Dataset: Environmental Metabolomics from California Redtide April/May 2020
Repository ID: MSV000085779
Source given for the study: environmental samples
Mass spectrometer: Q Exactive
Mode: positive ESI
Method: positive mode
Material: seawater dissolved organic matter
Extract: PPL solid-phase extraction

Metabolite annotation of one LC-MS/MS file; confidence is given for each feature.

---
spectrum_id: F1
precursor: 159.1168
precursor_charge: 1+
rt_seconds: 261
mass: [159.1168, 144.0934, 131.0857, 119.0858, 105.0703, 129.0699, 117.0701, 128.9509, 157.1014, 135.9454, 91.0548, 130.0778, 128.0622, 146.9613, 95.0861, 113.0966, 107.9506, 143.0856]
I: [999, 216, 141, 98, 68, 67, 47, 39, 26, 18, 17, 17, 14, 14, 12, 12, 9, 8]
label: ["precursor", "C11H12+•", "C10H11+ (C2H4 lost)", "C9H11+ (C3H4 lost)", "C8H9+ (C4H6 lost)", "C10H9+ (C2H6 lost)", "C9H9+ (C3H6 lost)", null, null, null, "C7H7+ (C5H8 lost)", null, null, null, "C7H11+ (C5H4 lost)", null, null, null]
The ion is C12H15+.

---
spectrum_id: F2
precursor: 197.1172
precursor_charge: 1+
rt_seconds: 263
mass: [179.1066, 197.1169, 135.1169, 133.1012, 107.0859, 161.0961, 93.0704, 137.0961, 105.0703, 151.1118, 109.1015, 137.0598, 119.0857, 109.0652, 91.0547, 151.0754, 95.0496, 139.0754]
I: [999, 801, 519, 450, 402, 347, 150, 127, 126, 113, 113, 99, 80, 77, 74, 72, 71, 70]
label: ["C11H15O2+ (H2O lost)", "precursor", "C10H15+ (CH2O3 lost)", null, "C8H11+ (C3H6O3 lost)", "C11H13O+ (2 H2O lost)", "C7H9+ (C4H8O3 lost)", "C9H13O+ (C2H4O2 lost)", "C8H9+ (C3H8O3 lost)", "C10H15O+ (CH2O2 lost)", "C8H13+ (C3H4O3 lost)", "C8H9O2+ (C3H8O lost)", "C9H11+ (C2H6O3 lost)", "C7H9O+ (C4H8O2 lost)", "C7H7+ (C4H10O3 lost)", "C9H11O2+ (C2H6O lost)", "C6H7O+ (C5H10O2 lost)", null]
Level 2: Loliolide | C11H16O3 | [M+H]+ | C1=C2C(C)(C)CC(O)CC2(C)OC1=O

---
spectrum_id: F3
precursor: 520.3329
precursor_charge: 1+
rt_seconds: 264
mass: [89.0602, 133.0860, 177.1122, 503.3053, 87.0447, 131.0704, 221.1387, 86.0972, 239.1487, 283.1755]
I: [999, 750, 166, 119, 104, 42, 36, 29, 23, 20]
label: ["C4H9O2+ (*CCOCCO)", null, "C8H17O4+ (*CCOCCOCCOCCO)", "C22H47O12+ (NH3 lost)", "C4H7O2+", "C6H11O3+", "C10H21O5+ (*CCOCCOCCOCCOCCO)", null, null, null]
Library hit: undecaethylene glycol; C22H46O12; [M+NH4]+; OCCOCCOCCOCCOCCOCCOCCOCCOCCOCCOCCO.

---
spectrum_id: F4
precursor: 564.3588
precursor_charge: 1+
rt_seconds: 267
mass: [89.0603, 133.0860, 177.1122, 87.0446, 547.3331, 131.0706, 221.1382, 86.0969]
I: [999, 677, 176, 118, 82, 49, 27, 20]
label: ["C4H9O2+ (*CCOCCO)", null, "C8H17O4+ (*CCOCCOCCOCCO)", "C4H7O2+", "C24H51O13+ (NH3 lost)", "C6H11O3+", "C10H21O5+ (*CCOCCOCCOCCOCCO)", null]
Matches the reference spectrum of dodecaethylene glycol. Formula C24H50O13, ion [M+NH4]+, structure OCCOCCOCCOCCOCCOCCOCCOCCOCCOCCOCCOCCO.

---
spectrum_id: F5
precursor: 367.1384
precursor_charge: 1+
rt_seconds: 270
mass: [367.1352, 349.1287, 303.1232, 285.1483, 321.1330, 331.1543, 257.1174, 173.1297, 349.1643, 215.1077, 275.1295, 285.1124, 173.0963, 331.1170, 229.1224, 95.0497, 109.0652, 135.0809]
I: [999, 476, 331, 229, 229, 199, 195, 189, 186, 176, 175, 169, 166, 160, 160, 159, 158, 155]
Unknown.

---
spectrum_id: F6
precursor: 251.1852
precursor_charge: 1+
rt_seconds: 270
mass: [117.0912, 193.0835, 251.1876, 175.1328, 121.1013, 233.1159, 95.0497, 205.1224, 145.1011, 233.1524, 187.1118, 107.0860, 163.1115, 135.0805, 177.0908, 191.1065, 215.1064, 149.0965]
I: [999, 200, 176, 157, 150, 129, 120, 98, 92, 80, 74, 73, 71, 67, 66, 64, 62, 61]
label: ["C6H13O2+ (C6H14O3 lost)", null, "precursor", "C9H19O3+ (C3H8O2 lost)", null, null, "C6H7O+ (C6H20O4 lost)", null, null, null, null, "C8H11+ (C4H16O5 lost)", "C11H15O+ (CH12O4 lost)", null, null, null, null, "C10H13O+ (C2H14O4 lost)"]
Ion C12H27O5+, likely [M+H]+ of C12H26O5; structure open. Class: Organooxygen compounds.
Candidates for C12H26O5 [M+H]+, with the chance of each: Tetrapropylene glycol, CC(O)COC(C)COC(C)COC(C)CO: 16%; 3-[3-[3-(3-hydroxypropoxy)propoxy]propoxy]propan-1-ol, OCCCOCCCOCCCOCCCO: 7%; CC(O)COC(C)COCC(C)OCC(C)O: 6%; CC(O)COCC(C)OC(C)COCC(C)O: 4%; none of these: 67%

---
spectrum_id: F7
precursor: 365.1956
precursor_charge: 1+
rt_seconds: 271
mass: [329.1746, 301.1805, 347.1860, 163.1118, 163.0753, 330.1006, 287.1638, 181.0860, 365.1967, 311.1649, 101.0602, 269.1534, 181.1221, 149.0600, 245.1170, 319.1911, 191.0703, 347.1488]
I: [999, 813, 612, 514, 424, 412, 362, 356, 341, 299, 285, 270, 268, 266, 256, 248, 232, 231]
label: ["C20H25O4+ (2 H2O lost)", "C19H25O3+ (CH2O2 + H2O lost)", "C20H27O5+ (H2O lost)", "C11H15O+", "C10H11O2+", null, "C18H23O3+ (C2H6O3 lost)", "C10H13O3+ (C10H16O3 lost)", "precursor", "C20H23O3+ (3 H2O lost)", "C5H9O2+", "C18H21O2+ (C2H8O4 lost)", "C11H17O2+ (C9H12O4 lost)", "C9H9O2+", "C15H17O3+ (C5H12O3 lost)", "C19H27O4+ (CH2O2 lost)", "C11H11O3+ (C9H18O3 lost)", null]
Ion C20H29O6+, likely [M+H]+ of C20H28O6; structure open.

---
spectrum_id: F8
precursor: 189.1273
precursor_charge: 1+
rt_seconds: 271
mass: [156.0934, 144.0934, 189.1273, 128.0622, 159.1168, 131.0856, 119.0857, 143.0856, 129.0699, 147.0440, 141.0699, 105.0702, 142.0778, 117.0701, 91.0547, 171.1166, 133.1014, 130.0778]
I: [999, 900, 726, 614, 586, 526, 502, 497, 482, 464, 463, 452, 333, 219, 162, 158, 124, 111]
label: ["C12H12+•", "C11H12+•", "precursor", "C10H8+•", "C12H15+ (CH2O lost)", "C10H11+ (C3H6O lost)", "C9H11+ (C4H6O lost)", "C11H11+ (C2H6O lost)", "C10H9+ (C3H8O lost)", null, "C11H9+ (C2H8O lost)", "C8H9+ (C5H8O lost)", "C11H10+•", "C9H9+ (C4H8O lost)", "C7H7+ (C6H10O lost)", "C13H15+ (H2O lost)", null, "C10H10+•"]
The ion is C13H17O+.

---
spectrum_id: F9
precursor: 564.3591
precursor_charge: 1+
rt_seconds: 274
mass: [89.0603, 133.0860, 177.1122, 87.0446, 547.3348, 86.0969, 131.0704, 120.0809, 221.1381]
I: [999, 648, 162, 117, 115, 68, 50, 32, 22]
label: ["C4H9O2+", null, "C8H17O4+", "C4H7O2+", "C24H51O13+ (NH3 lost)", null, "C6H11O3+", null, null]
The ion is C24H54NO13+.

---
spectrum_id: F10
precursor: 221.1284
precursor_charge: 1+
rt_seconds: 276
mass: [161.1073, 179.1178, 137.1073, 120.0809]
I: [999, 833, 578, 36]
label: ["C10H13N2+ (C2H4O2 lost)", "C10H15N2O+ (C2H2O lost)", "C8H13N2+ (C4H4O2 lost)", null]
Ion C12H17N2O2+, likely [M+H]+ of C12H16N2O2; structure open. Class: Benzene and substituted derivatives.
Candidates for C12H16N2O2 [M+H]+, with the chance of each: N-(2-acetamido-4,5-dimethylphenyl)acetamide, CC(=O)Nc1cc(C)c(C)cc1NC(C)=O: 30%; none of these: 70%

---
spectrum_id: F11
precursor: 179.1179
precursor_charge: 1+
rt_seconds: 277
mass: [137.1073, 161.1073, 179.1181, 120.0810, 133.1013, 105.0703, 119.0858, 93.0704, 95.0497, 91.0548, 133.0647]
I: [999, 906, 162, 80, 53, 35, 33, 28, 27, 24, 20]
label: ["C8H13N2+ (C2H2O lost)", "C10H13N2+ (H2O lost)", "precursor", "C8H10N+ (C2H5NO lost)", null, null, null, null, null, null, null]
The ion is C10H15N2O+.

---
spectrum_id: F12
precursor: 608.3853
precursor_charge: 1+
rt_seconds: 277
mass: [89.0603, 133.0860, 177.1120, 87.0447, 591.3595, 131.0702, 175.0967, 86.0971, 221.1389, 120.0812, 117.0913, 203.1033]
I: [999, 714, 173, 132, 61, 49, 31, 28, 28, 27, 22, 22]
label: ["C4H9O2+", null, "C8H17O4+", "C4H7O2+", null, null, null, null, "C10H21O5+", null, "C6H13O2+", null]
Level 3: C26H54O14 | [M+NH4]+ | HO-PEG13-OH or isomer | OCCOCCOCCOCCOCCOCCOCCOCCOCCOCCOCCOCCOCCO

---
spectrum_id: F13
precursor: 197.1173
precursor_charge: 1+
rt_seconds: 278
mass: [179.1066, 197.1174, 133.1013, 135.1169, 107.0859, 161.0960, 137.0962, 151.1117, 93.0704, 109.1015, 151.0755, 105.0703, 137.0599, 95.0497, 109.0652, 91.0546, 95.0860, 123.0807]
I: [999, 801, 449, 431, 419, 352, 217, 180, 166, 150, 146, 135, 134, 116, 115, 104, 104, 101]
label: ["C11H15O2+ (H2O lost)", "precursor", null, "C10H15+ (CH2O3 lost)", "C8H11+ (C3H6O3 lost)", "C11H13O+ (2 H2O lost)", "C9H13O+ (C2H4O2 lost)", "C10H15O+ (CH2O2 lost)", "C7H9+ (C4H8O3 lost)", "C8H13+ (C3H4O3 lost)", "C9H11O2+ (C2H6O lost)", "C8H9+ (C3H8O3 lost)", "C8H9O2+ (C3H8O lost)", "C6H7O+ (C5H10O2 lost)", "C7H9O+ (C4H8O2 lost)", "C7H7+ (C4H10O3 lost)", "C7H11+ (C4H6O3 lost)", "C8H11O+ (C3H6O2 lost)"]
Putatively Loliolide (C11H16O3, [M+H]+): CC1(C)CC(O)CC2(C)OC(=O)C=C12

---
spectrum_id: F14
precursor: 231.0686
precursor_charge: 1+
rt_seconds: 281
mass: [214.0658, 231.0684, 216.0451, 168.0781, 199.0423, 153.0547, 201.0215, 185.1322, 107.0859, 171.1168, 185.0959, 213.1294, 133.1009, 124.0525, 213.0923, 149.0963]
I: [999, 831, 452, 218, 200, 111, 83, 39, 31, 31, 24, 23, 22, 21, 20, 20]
label: ["C10H14O3S+•", "precursor", "C9H12O4S+•", "C9H12O3+•", "C9H11O3S+ (CH4O lost)", "C8H9O3+ (C2H6OS lost)", "C8H9O4S+ (C2H6 lost)", null, null, null, null, null, null, null, null, null]
Ion C10H15O4S+, likely [M+H]+ of C10H14O4S; structure open.
Candidates for C10H14O4S [M+H]+, with the chance of each: 1,2,3-trimethoxy-5-methylsulfinylbenzene, COc1cc(S(C)=O)cc(OC)c1OC: 14%; COc1cc(OC)c([S+](C)[O-])cc1OC (in silico): 9%; COc1cc([S+](C)[O-])c(C)c(O)c1OC (in silico): 3%; none of these: 74%

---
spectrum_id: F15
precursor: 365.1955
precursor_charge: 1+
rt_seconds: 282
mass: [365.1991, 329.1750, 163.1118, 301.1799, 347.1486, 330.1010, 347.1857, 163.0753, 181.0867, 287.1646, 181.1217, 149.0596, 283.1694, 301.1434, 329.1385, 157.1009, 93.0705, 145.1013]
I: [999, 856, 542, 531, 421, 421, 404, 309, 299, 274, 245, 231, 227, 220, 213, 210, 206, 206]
Not annotated.

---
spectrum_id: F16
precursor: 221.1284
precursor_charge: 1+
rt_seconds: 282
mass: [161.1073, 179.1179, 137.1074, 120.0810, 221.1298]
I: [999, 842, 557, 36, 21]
label: ["C10H13N2+ (C2H4O2 lost)", "C10H15N2O+ (C2H2O lost)", "C8H13N2+ (C4H4O2 lost)", null, "precursor"]
The ion is C12H17N2O2+.

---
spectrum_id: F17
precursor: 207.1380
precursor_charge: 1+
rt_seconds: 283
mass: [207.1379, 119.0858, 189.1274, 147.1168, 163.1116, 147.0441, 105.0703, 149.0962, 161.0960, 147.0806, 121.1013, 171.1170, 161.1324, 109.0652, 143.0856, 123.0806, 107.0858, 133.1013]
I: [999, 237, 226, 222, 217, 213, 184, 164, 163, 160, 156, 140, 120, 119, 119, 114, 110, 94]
label: ["precursor", "C9H11+ (C4H8O2 lost)", "C13H17O+ (H2O lost)", "C11H15+ (C2H4O2 lost)", "C11H15O+ (C2H4O lost)", null, "C8H9+ (C5H10O2 lost)", "C10H13O+ (C3H6O lost)", "C11H13O+ (C2H6O lost)", "C10H11O+ (C3H8O lost)", null, "C13H15+ (2 H2O lost)", "C12H17+ (CH2O2 lost)", "C7H9O+ (C6H10O lost)", "C11H11+ (C2H8O2 lost)", "C8H11O+ (C5H8O lost)", "C8H11+ (C5H8O2 lost)", null]
Ion C13H19O2+, likely [M+H]+ of C13H18O2; structure open.

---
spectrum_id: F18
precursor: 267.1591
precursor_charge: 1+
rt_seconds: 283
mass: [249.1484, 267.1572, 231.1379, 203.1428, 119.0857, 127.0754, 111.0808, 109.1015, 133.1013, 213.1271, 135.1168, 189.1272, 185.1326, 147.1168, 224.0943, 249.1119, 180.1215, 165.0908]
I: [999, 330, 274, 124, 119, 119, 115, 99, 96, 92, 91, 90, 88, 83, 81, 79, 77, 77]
label: ["C15H21O3+ (H2O lost)", "precursor", "C15H19O2+ (2 H2O lost)", "C14H19O+ (CH2O2 + H2O lost)", "C9H11+ (C6H12O4 lost)", "C7H11O2+ (C8H12O2 lost)", "C7H11O+ (C8H12O3 lost)", "C8H13+ (C7H10O4 lost)", null, "C15H17O+ (3 H2O lost)", "C10H15+ (C5H8O4 lost)", "C13H17O+ (C2H6O3 lost)", "C14H17+ (CH6O4 lost)", "C11H15+ (C4H8O4 lost)", null, null, null, "C10H13O2+ (C5H10O2 lost)"]
The ion is C15H23O4+.

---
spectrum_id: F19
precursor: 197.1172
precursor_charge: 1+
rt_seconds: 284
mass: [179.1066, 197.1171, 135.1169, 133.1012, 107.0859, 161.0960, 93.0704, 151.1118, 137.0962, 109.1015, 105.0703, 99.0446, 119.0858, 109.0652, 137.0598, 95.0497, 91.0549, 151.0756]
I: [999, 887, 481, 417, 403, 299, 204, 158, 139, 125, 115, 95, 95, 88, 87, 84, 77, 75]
label: ["C11H15O2+ (H2O lost)", "precursor", "C10H15+ (CH2O3 lost)", null, "C8H11+ (C3H6O3 lost)", "C11H13O+ (2 H2O lost)", "C7H9+ (C4H8O3 lost)", "C10H15O+ (CH2O2 lost)", "C9H13O+ (C2H4O2 lost)", "C8H13+ (C3H4O3 lost)", "C8H9+ (C3H8O3 lost)", "C5H7O2+ (C6H10O lost)", "C9H11+ (C2H6O3 lost)", "C7H9O+ (C4H8O2 lost)", "C8H9O2+ (C3H8O lost)", "C6H7O+ (C5H10O2 lost)", "C7H7+ (C4H10O3 lost)", "C9H11O2+ (C2H6O lost)"]
[M+H]+ of Loliolide (C11H16O3); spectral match. CC1(C)CC(O)CC2(C)OC(=O)C=C12 Regioisomers cannot be ruled out by MS2.

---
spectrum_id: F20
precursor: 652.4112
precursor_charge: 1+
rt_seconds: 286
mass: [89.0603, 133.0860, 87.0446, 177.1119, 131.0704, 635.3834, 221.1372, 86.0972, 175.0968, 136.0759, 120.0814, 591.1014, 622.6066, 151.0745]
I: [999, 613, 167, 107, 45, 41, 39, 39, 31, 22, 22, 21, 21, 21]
label: ["C4H9O2+", null, "C4H7O2+", "C8H17O4+", "C6H11O3+", null, null, null, "C8H15O4+", null, null, null, null, null]
Tentative: HO-PEG14-OH (C28H58O15, [M+NH4]+), OCCOCCOCCOCCOCCOCCOCCOCCOCCOCCOCCOCCOCCOCCO, or a close isomer.
